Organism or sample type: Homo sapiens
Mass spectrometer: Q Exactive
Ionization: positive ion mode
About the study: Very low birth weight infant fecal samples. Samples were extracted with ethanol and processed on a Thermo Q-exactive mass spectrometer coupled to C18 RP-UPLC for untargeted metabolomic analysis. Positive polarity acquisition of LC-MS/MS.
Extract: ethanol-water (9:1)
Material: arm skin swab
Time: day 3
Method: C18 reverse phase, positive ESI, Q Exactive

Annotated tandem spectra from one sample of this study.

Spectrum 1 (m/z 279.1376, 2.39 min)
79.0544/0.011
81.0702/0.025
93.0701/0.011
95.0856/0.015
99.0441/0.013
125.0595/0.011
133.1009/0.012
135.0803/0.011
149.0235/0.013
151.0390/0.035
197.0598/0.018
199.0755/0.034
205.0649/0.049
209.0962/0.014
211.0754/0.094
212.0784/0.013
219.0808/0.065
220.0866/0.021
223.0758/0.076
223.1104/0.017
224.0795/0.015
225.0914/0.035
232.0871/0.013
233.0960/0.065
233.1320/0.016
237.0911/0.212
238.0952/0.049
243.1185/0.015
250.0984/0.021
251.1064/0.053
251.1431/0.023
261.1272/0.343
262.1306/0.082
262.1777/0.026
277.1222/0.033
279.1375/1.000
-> Ion formula C19H19O2+; adduct and structure open.
Chance of each structure for C19H18O2 [M+H]+: Oc1ccc2cc1-c1cc(ccc1O)CCC=CC=CC2: 10%; other: 90%
Annotated peaks: 81.0702 = C6H9+ (C13H10O2 lost); 95.0856 = C7H11+ (C12H8O2 lost); 197.0598 = C13H9O2+ (C6H10 lost); 199.0755 = C13H11O2+ (C6H8 lost); 205.0649 = C15H9O+ (C4H10O lost); 209.0962 = C15H13O+ (C4H6O lost); 211.0754 = C14H11O2+ (C5H8 lost); 219.0808 = C16H11O+ (C3H8O lost); 223.0758 = C15H11O2+ (C4H8 lost); 223.1104 = C16H15O+ (C3H4O lost); 225.0914 = C15H13O2+ (C4H6 lost); 233.0960 = C17H13O+ (C2H6O lost); 233.1320 = C18H17+ (CH2O2 lost); 237.0911 = C16H13O2+ (C3H6 lost); 243.1185 = C19H15+ (2 H2O lost); 251.1064 = C17H15O2+ (C2H4 lost); 251.1431 = C18H19O+ (CO lost); 261.1272 = C19H17O+ (H2O lost); 279.1375 = precursor

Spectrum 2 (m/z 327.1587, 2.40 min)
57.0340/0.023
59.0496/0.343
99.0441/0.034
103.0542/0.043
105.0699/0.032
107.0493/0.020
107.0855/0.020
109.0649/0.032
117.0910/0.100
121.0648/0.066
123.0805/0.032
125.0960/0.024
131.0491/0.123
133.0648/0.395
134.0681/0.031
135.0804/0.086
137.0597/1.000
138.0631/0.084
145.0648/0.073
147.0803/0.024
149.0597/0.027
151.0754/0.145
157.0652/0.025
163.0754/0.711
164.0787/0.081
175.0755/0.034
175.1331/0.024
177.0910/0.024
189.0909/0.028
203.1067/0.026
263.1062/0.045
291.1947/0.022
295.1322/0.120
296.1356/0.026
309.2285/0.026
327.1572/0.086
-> Ion formula C20H23O4+; adduct and structure open.
Chance of each structure: Secoisolariciresinol, COc1cc(CC(CO)C(CO)Cc2ccc(O)c(OC)c2)ccc1O as [M+H-2H2O]+: 30%; COc1ccc2c(c1)CC(C1COc3ccc(OC)cc3C1)CO2 as [M+H]+: 3%; other: 67%
Annotated peaks: 59.0496 = C3H7O+; 103.0542 = C8H7+; 117.0910 = C6H13O2+; 121.0648 = C8H9O+; 131.0491 = C9H7O+ (C11H16O3 lost); 133.0648 = C9H9O+ (C11H14O3 lost); 135.0804 = C9H11O+ (C11H12O3 lost); 137.0597 = C8H9O2+ (C12H14O2 lost); 145.0648 = C10H9O+ (C10H14O3 lost); 151.0754 = C9H11O2+ (C11H12O2 lost); 163.0754 = C10H11O2+ (C10H12O2 lost); 263.1062 = C18H15O2+ (C2H8O2 lost); 295.1322 = C19H19O3+ (CH4O lost); 327.1572 = precursor

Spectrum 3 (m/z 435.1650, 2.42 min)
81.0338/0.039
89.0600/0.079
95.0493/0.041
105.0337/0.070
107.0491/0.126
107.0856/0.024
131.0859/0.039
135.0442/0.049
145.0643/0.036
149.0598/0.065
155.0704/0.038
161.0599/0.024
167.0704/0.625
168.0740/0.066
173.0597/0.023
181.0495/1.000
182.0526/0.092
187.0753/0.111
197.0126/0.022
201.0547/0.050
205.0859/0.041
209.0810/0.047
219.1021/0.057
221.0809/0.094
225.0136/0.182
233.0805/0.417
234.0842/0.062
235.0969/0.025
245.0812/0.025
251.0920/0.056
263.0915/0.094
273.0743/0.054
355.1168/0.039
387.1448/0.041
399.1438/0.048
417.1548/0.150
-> Likely formula C22H26O9 ([M+H]+, ion C22H27O9+). Class: Furanoid lignans.
Chance of each structure for C22H26O9 [M+H]+: Ciwujiatone, COc1cc(C(=O)C2COC(c3cc(OC)c(O)c(OC)c3)C2CO)cc(OC)c1O: 45%; COc1cc(C2OCC3C2COC3(O)c2cc(OC)c(O)c(OC)c2)cc(OC)c1O (in silico): 3%; other: 52%
Annotated peaks: 89.0600 = C4H9O2+; 95.0493 = C6H7O+; 105.0337 = C7H5O+; 107.0491 = C7H7O+; 135.0442 = C8H7O2+; 149.0598 = C9H9O2+; 167.0704 = C9H11O3+; 181.0495 = C9H9O4+; 187.0753 = C12H11O2+; 201.0547 = C12H9O3+; 205.0859 = C12H13O3+; 209.0810 = C11H13O4+; 219.1021 = C13H15O3+; 221.0809 = C12H13O4+; 233.0805 = C13H13O4+; 251.0920 = C13H15O5+ (C9H12O4 lost); 263.0915 = C14H15O5+ (C8H12O4 lost); 273.0743 = C15H13O5+ (C7H14O4 lost); 387.1448 = C21H23O7+ (CH4O2 lost); 399.1438 = C22H23O7+ (2 H2O lost); 417.1548 = C22H25O8+ (H2O lost)

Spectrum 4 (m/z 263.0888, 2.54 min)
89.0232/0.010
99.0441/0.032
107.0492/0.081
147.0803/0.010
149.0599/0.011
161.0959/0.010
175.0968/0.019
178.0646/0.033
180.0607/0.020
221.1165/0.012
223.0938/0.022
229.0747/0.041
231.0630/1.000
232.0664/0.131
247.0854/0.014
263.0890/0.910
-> Likely formula C12H16O5 ([M+Na]+, ion C12H16NaO5+).
Annotated peaks: 107.0492 = C7H7O+ (C5H9NaO4 lost); 231.0630 = C11H12NaO4+ (CH4O lost); 263.0890 = precursor

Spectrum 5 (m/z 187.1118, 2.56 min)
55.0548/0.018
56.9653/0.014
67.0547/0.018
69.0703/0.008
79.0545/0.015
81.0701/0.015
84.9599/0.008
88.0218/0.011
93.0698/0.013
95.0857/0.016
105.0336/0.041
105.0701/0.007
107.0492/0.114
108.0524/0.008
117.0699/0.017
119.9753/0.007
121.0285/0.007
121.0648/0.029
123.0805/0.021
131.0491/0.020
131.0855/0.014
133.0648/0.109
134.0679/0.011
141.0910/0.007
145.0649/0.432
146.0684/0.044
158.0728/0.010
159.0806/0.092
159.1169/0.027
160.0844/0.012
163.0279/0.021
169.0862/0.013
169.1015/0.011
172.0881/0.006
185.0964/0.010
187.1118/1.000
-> Ion formula C13H15O+; adduct and structure open.
Annotated peaks: 55.0548 = C4H7+ (C9H8O lost); 67.0547 = C5H7+ (C8H8O lost); 105.0336 = C7H5O+ (C6H10 lost); 107.0492 = C7H7O+ (C6H8 lost); 121.0648 = C8H9O+ (C5H6 lost); 123.0805 = C8H11O+ (C5H4 lost); 131.0491 = C9H7O+ (C4H8 lost); 133.0648 = C9H9O+ (C4H6 lost); 145.0649 = C10H9O+ (C3H6 lost); 159.0806 = C11H11O+ (C2H4 lost); 159.1169 = C12H15+ (CO lost); 187.1118 = precursor

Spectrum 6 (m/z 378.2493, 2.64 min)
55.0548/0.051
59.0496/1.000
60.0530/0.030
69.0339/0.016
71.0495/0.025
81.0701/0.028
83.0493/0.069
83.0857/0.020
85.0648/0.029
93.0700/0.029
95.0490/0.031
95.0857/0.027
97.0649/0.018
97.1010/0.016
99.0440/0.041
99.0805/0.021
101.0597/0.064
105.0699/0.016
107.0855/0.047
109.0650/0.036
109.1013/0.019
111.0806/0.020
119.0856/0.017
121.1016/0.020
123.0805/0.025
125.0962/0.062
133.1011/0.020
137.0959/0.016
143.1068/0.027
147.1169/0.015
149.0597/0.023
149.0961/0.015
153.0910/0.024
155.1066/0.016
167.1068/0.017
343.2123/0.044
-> Likely formula C18H32O7 ([M+NH4]+, ion C18H36NO7+).
Annotated peaks: 55.0548 = C4H7+; 59.0496 = C3H7O+; 83.0493 = C5H7O+; 99.0440 = C5H7O2+; 101.0597 = C5H9O2+; 107.0855 = C8H11+; 125.0962 = C8H13O+; 343.2123 = C18H31O6+ (H2O + NH3 lost)

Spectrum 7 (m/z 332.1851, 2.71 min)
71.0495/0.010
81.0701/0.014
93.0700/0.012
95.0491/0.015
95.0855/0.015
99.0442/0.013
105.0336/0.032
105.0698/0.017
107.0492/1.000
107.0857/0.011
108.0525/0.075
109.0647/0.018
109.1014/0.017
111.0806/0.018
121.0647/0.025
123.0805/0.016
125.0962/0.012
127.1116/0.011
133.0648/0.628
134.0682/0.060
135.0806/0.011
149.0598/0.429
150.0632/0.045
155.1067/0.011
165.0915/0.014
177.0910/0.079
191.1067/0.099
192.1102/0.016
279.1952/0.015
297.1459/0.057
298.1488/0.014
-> Likely formula C19H22O4 ([M+NH4]+, ion C19H26NO4+). Class: Diarylheptanoids.
Chance of each structure for C19H22O4 [M+NH4]+: Platyphyllonol, O=C(CCc1ccc(O)cc1)CC(O)CCc1ccc(O)cc1: 10%; O=C(CCc1cccc(O)c1)CC(O)CCc1ccc(O)cc1 (in silico): 7%; other: 83%
Annotated peaks: 107.0492 = C7H7O+; 133.0648 = C9H9O+ (C10H17NO3 lost); 149.0598 = C9H9O2+ (C10H17NO2 lost); 177.0910 = C11H13O2+ (C8H13NO2 lost); 191.1067 = C12H15O2+ (C7H11NO2 lost)

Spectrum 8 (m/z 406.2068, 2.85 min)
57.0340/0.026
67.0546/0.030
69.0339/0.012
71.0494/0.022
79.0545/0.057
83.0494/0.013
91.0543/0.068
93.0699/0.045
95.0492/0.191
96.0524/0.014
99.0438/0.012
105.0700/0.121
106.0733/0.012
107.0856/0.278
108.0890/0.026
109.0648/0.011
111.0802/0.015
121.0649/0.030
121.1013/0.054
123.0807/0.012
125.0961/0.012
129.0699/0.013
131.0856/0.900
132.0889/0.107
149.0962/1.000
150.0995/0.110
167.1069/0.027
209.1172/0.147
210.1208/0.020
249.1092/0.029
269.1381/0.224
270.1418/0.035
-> Likely formula C18H28O9 ([M+NH4]+, ion C18H32NO9+).
Chance of each structure for C18H28O9 [M+NH4]+: CC(=O)OCC(OC(C)=O)C1(C)CCC(C(C)(COC(C)=O)OC(C)=O)O1: 11%; other: 89%
Annotated peaks: 79.0545 = C6H7+; 91.0543 = C7H7+; 93.0699 = C7H9+; 95.0492 = C6H7O+; 105.0700 = C8H9+; 107.0856 = C8H11+; 121.1013 = C9H13+; 131.0856 = C10H11+; 149.0962 = C10H13O+; 209.1172 = C12H17O3+ (C6H15NO6 lost); 269.1381 = C14H21O5+ (C4H11NO4 lost)

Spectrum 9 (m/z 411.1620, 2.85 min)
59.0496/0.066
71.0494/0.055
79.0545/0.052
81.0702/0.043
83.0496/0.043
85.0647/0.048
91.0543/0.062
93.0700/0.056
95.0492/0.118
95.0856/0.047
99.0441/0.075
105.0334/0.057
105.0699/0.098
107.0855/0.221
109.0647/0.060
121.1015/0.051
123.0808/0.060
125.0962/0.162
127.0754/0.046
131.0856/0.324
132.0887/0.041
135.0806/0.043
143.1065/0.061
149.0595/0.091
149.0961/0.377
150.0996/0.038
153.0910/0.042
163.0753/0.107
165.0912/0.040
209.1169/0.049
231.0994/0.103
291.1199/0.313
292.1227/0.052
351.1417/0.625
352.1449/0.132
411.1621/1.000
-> Likely formula C18H28O9 ([M+Na]+, ion C18H28NaO9+).
Annotated peaks: 59.0496 = C3H7O+; 71.0494 = C4H7O+; 79.0545 = C6H7+; 81.0702 = C6H9+; 83.0496 = C5H7O+; 85.0647 = C5H9O+; 91.0543 = C7H7+; 93.0700 = C7H9+; 95.0492 = C6H7O+; 95.0856 = C7H11+; 99.0441 = C5H7O2+; 105.0334 = C7H5O+; 105.0699 = C8H9+; 107.0855 = C8H11+; 109.0647 = C7H9O+; 121.1015 = C9H13+; 123.0808 = C8H11O+; 125.0962 = C8H13O+; 127.0754 = C7H11O2+; 131.0856 = C10H11+; 135.0806 = C9H11O+; 143.1065 = C8H15O2+; 149.0595 = C9H9O2+; 149.0961 = C10H13O+; 153.0910 = C9H13O2+; 163.0753 = C10H11O2+; 165.0912 = C10H13O2+; 209.1169 = C12H17O3+; 231.0994 = C12H16NaO3+ (C6H12O6 lost); 291.1199 = C14H20NaO5+ (C4H8O4 lost); 351.1417 = C16H24NaO7+ (C2H4O2 lost); 411.1621 = precursor

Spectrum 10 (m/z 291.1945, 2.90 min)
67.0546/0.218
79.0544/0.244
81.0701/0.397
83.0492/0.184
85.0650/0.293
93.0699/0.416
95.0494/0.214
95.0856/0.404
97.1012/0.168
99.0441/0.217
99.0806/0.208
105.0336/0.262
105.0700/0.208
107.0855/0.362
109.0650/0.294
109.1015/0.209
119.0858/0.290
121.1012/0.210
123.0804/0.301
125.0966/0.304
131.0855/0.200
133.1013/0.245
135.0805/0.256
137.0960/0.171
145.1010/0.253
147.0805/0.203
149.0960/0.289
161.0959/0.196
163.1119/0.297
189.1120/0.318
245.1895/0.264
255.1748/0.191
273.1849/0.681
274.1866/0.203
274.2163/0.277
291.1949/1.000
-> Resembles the [M+H-2H2O]+ spectrum of FA 18:2;O3 (m/z 293.2111); the precursor differs by -H2. That gives C18H27O3+. The formula is firmer than the structure.
Annotated peaks: 67.0546 = C5H7+; 79.0544 = C6H7+; 81.0701 = C6H9+; 93.0699 = C7H9+ (C11H18O3 lost); 95.0494 = C6H7O+ (C12H20O2 lost); 95.0856 = C7H11+ (C11H16O3 lost); 97.1012 = C7H13+ (C11H14O3 lost); 105.0336 = C7H5O+ (C11H22O2 lost); 105.0700 = C8H9+ (C10H18O3 lost); 107.0855 = C8H11+ (C10H16O3 lost); 109.0650 = C7H9O+ (C11H18O2 lost); 109.1015 = C8H13+ (C10H14O3 lost); 119.0858 = C9H11+ (C9H16O3 lost); 121.1012 = C9H13+ (C9H14O3 lost); 123.0804 = C8H11O+ (C10H16O2 lost); 125.0966 = C8H13O+ (C10H14O2 lost); 131.0855 = C10H11+ (C8H16O3 lost); 133.1013 = C10H13+ (C8H14O3 lost); 135.0805 = C9H11O+ (C9H16O2 lost); 137.0960 = C9H13O+ (C9H14O2 lost); 145.1010 = C11H13+ (C7H14O3 lost); 147.0805 = C10H11O+ (C8H16O2 lost); 149.0960 = C10H13O+ (C8H14O2 lost); 161.0959 = C11H13O+ (C7H14O2 lost); 163.1119 = C11H15O+ (C7H12O2 lost); 245.1895 = C17H25O+ (CH2O2 lost); 255.1748 = C18H23O+ (2 H2O lost); 273.1849 = C18H25O2+ (H2O lost); 291.1949 = precursor

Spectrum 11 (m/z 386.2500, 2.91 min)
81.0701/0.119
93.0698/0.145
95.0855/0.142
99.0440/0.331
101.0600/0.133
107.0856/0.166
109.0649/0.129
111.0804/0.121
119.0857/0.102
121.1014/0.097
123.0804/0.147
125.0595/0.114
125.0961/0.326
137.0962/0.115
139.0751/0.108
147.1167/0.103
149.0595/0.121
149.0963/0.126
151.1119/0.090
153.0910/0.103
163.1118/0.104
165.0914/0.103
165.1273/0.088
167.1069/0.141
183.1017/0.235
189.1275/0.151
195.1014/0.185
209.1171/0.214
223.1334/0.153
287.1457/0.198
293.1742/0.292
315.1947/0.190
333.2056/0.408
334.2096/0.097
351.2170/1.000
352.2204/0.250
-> Likely formula C20H32O6 ([M+NH4]+, ion C20H36NO6+).
Annotated peaks: 81.0701 = C6H9+; 93.0698 = C7H9+; 95.0855 = C7H11+; 99.0440 = C5H7O2+; 101.0600 = C5H9O2+; 107.0856 = C8H11+; 109.0649 = C7H9O+; 111.0804 = C7H11O+; 119.0857 = C9H11+; 121.1014 = C9H13+; 123.0804 = C8H11O+; 125.0595 = C7H9O2+; 125.0961 = C8H13O+; 137.0962 = C9H13O+; 139.0751 = C8H11O2+; 147.1167 = C11H15+; 149.0595 = C9H9O2+; 149.0963 = C10H13O+; 151.1119 = C10H15O+; 153.0910 = C9H13O2+; 163.1118 = C11H15O+; 165.0914 = C10H13O2+; 165.1273 = C11H17O+; 167.1069 = C10H15O2+; 183.1017 = C10H15O3+; 189.1275 = C13H17O+ (C7H19NO5 lost); 195.1014 = C11H15O3+ (C9H21NO3 lost); 209.1171 = C12H17O3+ (C8H19NO3 lost); 223.1334 = C13H19O3+ (C7H17NO3 lost); 293.1742 = C17H25O4+ (C3H11NO2 lost); 315.1947 = C20H27O3+ (H9NO3 lost); 333.2056 = C20H29O4+ (2 H2O + NH3 lost); 351.2170 = C20H31O5+ (H2O + NH3 lost)

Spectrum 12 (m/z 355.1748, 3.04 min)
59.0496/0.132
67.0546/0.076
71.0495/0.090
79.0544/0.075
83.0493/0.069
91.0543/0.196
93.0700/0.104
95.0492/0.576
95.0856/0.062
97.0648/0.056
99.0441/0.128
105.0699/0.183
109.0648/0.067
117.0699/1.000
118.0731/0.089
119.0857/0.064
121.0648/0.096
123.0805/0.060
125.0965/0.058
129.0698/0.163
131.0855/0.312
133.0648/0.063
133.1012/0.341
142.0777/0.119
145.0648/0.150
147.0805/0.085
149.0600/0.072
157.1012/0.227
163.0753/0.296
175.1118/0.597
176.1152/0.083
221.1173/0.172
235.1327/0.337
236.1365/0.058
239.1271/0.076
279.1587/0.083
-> Likely formula C18H26O7 ([M+H]+, ion C18H27O7+).
Annotated peaks: 59.0496 = C3H7O+; 67.0546 = C5H7+; 71.0495 = C4H7O+; 79.0544 = C6H7+; 83.0493 = C5H7O+; 91.0543 = C7H7+; 93.0700 = C7H9+; 95.0492 = C6H7O+; 95.0856 = C7H11+; 97.0648 = C6H9O+; 99.0441 = C5H7O2+; 105.0699 = C8H9+; 109.0648 = C7H9O+; 117.0699 = C9H9+; 119.0857 = C9H11+; 121.0648 = C8H9O+; 123.0805 = C8H11O+; 125.0965 = C8H13O+; 129.0698 = C10H9+; 131.0855 = C10H11+; 133.0648 = C9H9O+; 133.1012 = C10H13+; 142.0777 = C11H10+•; 145.0648 = C10H9O+; 147.0805 = C10H11O+; 149.0600 = C9H9O2+; 157.1012 = C12H13+ (C6H14O7 lost); 163.0753 = C10H11O2+ (C8H16O5 lost); 175.1118 = C12H15O+ (C6H12O6 lost); 221.1173 = C13H17O3+ (C5H10O4 lost); 235.1327 = C14H19O3+ (C4H8O4 lost); 239.1271 = C13H19O4+ (C5H8O3 lost); 279.1587 = C16H23O4+ (C2H4O3 lost)

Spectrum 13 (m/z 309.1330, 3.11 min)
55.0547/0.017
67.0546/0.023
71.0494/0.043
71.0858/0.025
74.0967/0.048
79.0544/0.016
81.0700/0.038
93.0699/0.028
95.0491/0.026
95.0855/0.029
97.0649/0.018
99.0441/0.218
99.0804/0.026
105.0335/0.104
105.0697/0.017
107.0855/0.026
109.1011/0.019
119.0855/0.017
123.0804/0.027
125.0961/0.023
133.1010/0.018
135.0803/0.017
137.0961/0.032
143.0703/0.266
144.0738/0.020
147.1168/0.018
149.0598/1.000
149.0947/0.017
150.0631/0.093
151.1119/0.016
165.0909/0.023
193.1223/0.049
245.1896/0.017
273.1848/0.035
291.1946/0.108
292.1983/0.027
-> Likely formula C16H20O6 ([M+H]+, ion C16H21O6+). Class: Benzene and substituted derivatives.
Chance of each structure for C16H20O6 [M+H]+: CC(=O)CCC(=O)OCCOCCOC(=O)c1ccccc1 (in silico): 21%; other: 79%
Annotated peaks: 71.0494 = C4H7O+; 99.0441 = C5H7O2+; 105.0335 = C7H5O+; 143.0703 = C7H11O3+ (C9H10O3 lost); 149.0598 = C9H9O2+ (C7H12O4 lost); 193.1223 = C12H17O2+ (C4H4O4 lost)

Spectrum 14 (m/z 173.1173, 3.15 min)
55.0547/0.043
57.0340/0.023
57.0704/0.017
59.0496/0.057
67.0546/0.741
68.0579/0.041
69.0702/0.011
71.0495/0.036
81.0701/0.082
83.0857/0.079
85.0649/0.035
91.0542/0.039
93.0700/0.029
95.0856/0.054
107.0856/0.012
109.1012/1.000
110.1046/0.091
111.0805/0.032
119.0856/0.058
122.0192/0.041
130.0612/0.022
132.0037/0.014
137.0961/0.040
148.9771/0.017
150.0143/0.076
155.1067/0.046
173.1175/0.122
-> Ion formula C9H17O3+; adduct and structure open.
Annotated peaks: 55.0547 = C4H7+ (C5H10O3 lost); 59.0496 = C3H7O+ (C6H10O2 lost); 67.0546 = C5H7+ (C4H10O3 lost); 81.0701 = C6H9+ (C3H8O3 lost); 83.0857 = C6H11+ (C3H6O3 lost); 95.0856 = C7H11+ (C2H6O3 lost); 109.1012 = C8H13+ (CH2O2 + H2O lost); 119.0856 = C9H11+ (3 H2O lost); 137.0961 = C9H13O+ (2 H2O lost); 155.1067 = C9H15O2+ (H2O lost); 173.1175 = precursor

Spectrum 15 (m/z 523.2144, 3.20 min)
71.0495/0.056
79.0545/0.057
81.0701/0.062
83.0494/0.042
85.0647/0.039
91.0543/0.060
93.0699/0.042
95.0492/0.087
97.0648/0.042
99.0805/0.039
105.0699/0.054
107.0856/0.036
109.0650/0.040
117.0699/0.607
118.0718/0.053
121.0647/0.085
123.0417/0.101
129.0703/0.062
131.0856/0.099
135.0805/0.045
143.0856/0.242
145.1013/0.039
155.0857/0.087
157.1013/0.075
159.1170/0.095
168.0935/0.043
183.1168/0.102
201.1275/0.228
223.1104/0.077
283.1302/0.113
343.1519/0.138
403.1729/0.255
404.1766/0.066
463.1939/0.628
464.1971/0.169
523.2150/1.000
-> Likely formula C24H36O11 ([M+Na]+, ion C24H36NaO11+).
Annotated peaks: 71.0495 = C4H7O+; 79.0545 = C6H7+; 81.0701 = C6H9+; 83.0494 = C5H7O+; 85.0647 = C5H9O+; 91.0543 = C7H7+; 93.0699 = C7H9+; 95.0492 = C6H7O+; 97.0648 = C6H9O+; 99.0805 = C6H11O+; 105.0699 = C8H9+; 107.0856 = C8H11+; 109.0650 = C7H9O+; 117.0699 = C9H9+; 121.0647 = C8H9O+; 123.0417 = C5H8NaO2+; 129.0703 = C10H9+; 131.0856 = C10H11+; 135.0805 = C9H11O+; 143.0856 = C11H11+; 145.1013 = C11H13+; 155.0857 = C12H11+; 157.1013 = C12H13+; 159.1170 = C12H15+; 183.1168 = C14H15+; 201.1275 = C14H17O+; 283.1302 = C16H20NaO3+; 343.1519 = C18H24NaO5+ (C6H12O6 lost); 463.1939 = C22H32NaO9+ (C2H4O2 lost); 523.2150 = precursor

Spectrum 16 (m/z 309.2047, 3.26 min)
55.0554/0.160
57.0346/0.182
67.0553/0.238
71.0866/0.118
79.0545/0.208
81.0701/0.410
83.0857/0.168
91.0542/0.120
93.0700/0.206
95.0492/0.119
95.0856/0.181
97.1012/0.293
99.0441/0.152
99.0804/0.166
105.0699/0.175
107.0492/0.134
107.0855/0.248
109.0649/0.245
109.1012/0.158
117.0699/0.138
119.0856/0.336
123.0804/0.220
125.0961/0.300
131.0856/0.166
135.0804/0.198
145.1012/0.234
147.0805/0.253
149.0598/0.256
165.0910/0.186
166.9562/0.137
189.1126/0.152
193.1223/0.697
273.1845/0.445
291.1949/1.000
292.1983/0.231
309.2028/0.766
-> No annotation.

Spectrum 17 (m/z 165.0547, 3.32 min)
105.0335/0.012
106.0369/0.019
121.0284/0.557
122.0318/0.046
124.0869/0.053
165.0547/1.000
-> Ion formula C9H9O3+; adduct and structure open.
Annotated peaks: 121.0284 = C7H5O2+ (C2H4O lost); 165.0547 = precursor

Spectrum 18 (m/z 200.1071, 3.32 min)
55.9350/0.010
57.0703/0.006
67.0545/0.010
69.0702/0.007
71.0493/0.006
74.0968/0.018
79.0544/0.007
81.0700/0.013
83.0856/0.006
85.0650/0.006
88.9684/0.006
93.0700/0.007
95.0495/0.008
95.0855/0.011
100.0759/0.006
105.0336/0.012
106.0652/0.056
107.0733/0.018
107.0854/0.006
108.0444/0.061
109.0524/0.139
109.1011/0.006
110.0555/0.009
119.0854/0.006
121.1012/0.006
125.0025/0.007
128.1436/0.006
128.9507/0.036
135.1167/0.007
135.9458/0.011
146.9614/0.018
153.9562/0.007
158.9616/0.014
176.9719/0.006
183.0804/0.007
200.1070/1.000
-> Likely formula C13H13NO ([M+H]+, ion C13H14NO+). Class: Benzene and substituted derivatives.
Chance of each structure for C13H13NO [M+H]+: p-(p-Toluidino)phenol, Cc1ccc(Nc2ccc(O)cc2)cc1: 16%; 4-(2-methylanilino)phenol, Cc1ccccc1Nc1ccc(O)cc1: 3%; other: 81%
Annotated peaks: 57.0703 = C4H9+ (C9H5NO lost); 67.0545 = C5H7+ (C8H7NO lost); 69.0702 = C5H9+ (C8H5NO lost); 71.0493 = C4H7O+ (C9H7N lost); 79.0544 = C6H7+ (C7H7NO lost); 81.0700 = C6H9+ (C7H5NO lost); 85.0650 = C5H9O+ (C8H5N lost); 93.0700 = C7H9+ (C6H5NO lost); 95.0495 = C6H7O+ (C7H7N lost); 95.0855 = C7H11+ (C6H3NO lost); 100.0759 = C5H10NO+ (C8H4 lost); 105.0336 = C7H5O+ (C6H9N lost); 106.0652 = C7H8N+ (C6H6O lost); 107.0733 = C7H9N+•; 107.0854 = C8H11+ (C5H3NO lost); 108.0444 = C6H6NO+ (C7H8 lost); 109.0524 = C6H7NO+•; 119.0854 = C9H11+ (C4H3NO lost); 183.0804 = C13H11O+ (NH3 lost); 200.1070 = precursor
